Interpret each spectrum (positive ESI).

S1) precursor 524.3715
(184.0735 100) (C5H15NO4P+)
(104.1066 20) (C5H14NO+)
(524.3719 17) (C26H55NO7P+ (precursor))
(341.3060 13) (C21H41O3+)
(185.0764 8)
(506.3620 5) (C26H53NO6P+ (H2O lost))
(125.0007 4) (C2H6O4P+)
(86.0973 4)
(342.3110 3)
Identity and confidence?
LPC 18:0, C26H54NO7P, [M+H]+; lysophosphatidylcholine by its class-specific fragments. The spectrum gives chain length, not branching or attachment site. RT = 7.1 min

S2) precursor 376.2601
(376.2595 100) (C21H34N3O3+ (precursor))
(302.1868 28) (C17H24N3O2+ (C4H10O lost))
(292.2026 26) (C16H26N3O2+ (C5H8O lost))
(209.1283 17) (C11H17N2O2+)
(293.1879 15) (C16H25N2O3+ (C5H9N lost))
(275.1766 11) (C16H23N2O2+)
(303.1895 6)
(218.1284 6) (C12H16N3O+)
(208.1438 3) (C11H18N3O+)
(358.2491 3) (C21H32N3O2+ (H2O lost))
(294.1910 3)
(219.1153 3)
(210.1270 2)
(210.1170 2)
(125.0705 2) (C6H9N2O+)
(126.0551 2) (C6H8NO2+)
(276.1790 2)
(191.1171 1)
(274.1927 1)
(343.2243 1)
(359.2503 1)
(228.1118 1)
Best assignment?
Ion formula C21H34N3O3+; adduct and structure open. Likely class: Benzene and substituted derivatives. RT = 5.9 min

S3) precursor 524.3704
(184.0736 100) (C5H15NO4P+)
(524.3723 18) (C26H55NO7P+ (precursor))
(104.1071 16) (C5H14NO+)
(341.3079 7)
(185.0761 6)
(125.0002 5) (C2H6O4P+)
(506.3604 5) (C26H53NO6P+ (H2O lost))
(465.2376 4)
(167.9809 3)
(105.1110 2)
What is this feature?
LPC 18:0, C26H54NO7P, [M+H]+; lysophosphatidylcholine by its class-specific fragments. RT = 7.1 min

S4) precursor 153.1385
(153.1382 100) (C9H17N2+ (precursor))
(125.1068 11) (C7H13N2+ (C2H4 lost))
(96.0810 10) (C6H10N+ (C3H7N lost))
(111.0916 4) (C6H11N2+ (C3H6 lost))
(98.0829 4)
(136.0849 2)
What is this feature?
Ion formula C9H17N2+; adduct and structure open. Likely class: Azepanes. RT = 12.4 min

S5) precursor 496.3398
(184.0734 100) (C5H15NO4P+)
(104.1067 24) (C5H14NO+)
(496.3393 14) (C24H51NO7P+ (precursor))
(125.0003 10) (C2H6O4P+)
(185.0768 7)
(86.0970 7) (C5H12N+)
(478.3307 5) (C24H49NO6P+ (H2O lost))
(313.2731 5) (C19H37O3+)
(314.2768 3)
(258.1104 3)
(479.3268 2)
(186.0784 2)
What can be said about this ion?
lysophosphatidylcholine; LPC 16:0; C24H50NO7P; [M+H]+. RT = 6.4 min

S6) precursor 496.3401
(184.0734 100) (C5H15NO4P+)
(104.1073 25) (C5H14NO+)
(496.3395 11) (C24H51NO7P+ (precursor))
(313.2751 7) (C19H37O3+)
(124.9993 6) (C2H6O4P+)
(478.3274 4)
(86.0962 4) (C5H12N+)
(185.0800 4)
Best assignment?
Lipid: LPC 16:0 (C24H50NO7P, [M+H]+). Branching and the place of the chain on the backbone are not determined. RT = 6.4 min

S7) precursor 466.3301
(294.3169 100) (C20H40N+)
(295.3184 36)
(312.3266 29) (C20H42NO+)
(313.3314 10)
(466.3320 9) (C23H49NO6P+ (precursor))
(155.0107 6) (C3H8O5P+)
(296.3265 5)
(392.2983 5)
(463.3036 4)
Best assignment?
Likely formula C23H48NO6P ([M+H]+, ion C23H49NO6P+). Likely class: Glycerophospholipids. RT = 7.2 min.
Structure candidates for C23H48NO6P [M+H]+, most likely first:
- CCCCCCCCC=CCCCCCCCCNCCOP(=O)(O)OCC(O)CO (in silico) (9%)
- none of these (91%)

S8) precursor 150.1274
(107.0741 100) (C7H9N+•)
(122.0966 96) (C8H12N+ (C2H4 lost))
(150.1263 34) (C10H16N+ (precursor))
(106.0638 31)
(96.0816 30) (C6H10N+ (C4H6 lost))
(135.1048 28) (C9H13N+•)
(108.0780 24)
(111.0918 24)
(125.1054 22)
Which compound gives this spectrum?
Ion formula C10H16N+; adduct and structure open. RT = 11.8 min

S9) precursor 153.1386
(153.1386 100) (C9H17N2+ (precursor))
(96.0812 10) (C6H10N+ (C3H7N lost))
(125.1073 10) (C7H13N2+ (C2H4 lost))
(111.0917 8) (C6H11N2+ (C3H6 lost))
(98.0837 5)
(112.1001 2)
(110.0820 2)
Identity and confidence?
Ion formula C9H17N2+; adduct and structure open. Likely class: Azepanes. RT = 11.3 min

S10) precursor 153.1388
(153.1393 100) (C9H17N2+ (precursor))
(96.0812 16) (C6H10N+ (C3H7N lost))
(125.1068 8) (C7H13N2+ (C2H4 lost))
(98.0840 6)
(111.0927 5) (C6H11N2+ (C3H6 lost))
(137.1092 4)
(97.0844 2)
Identity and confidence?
Ion formula C9H17N2+; adduct and structure open. Likely class: Azepanes. RT = 11.3 min

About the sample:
MS platform: maXis
Sample: run type: blank; method: polar C18, ESI positive, DDA, maXis HD
Data set: Fishgut Samples from Kona June 2019
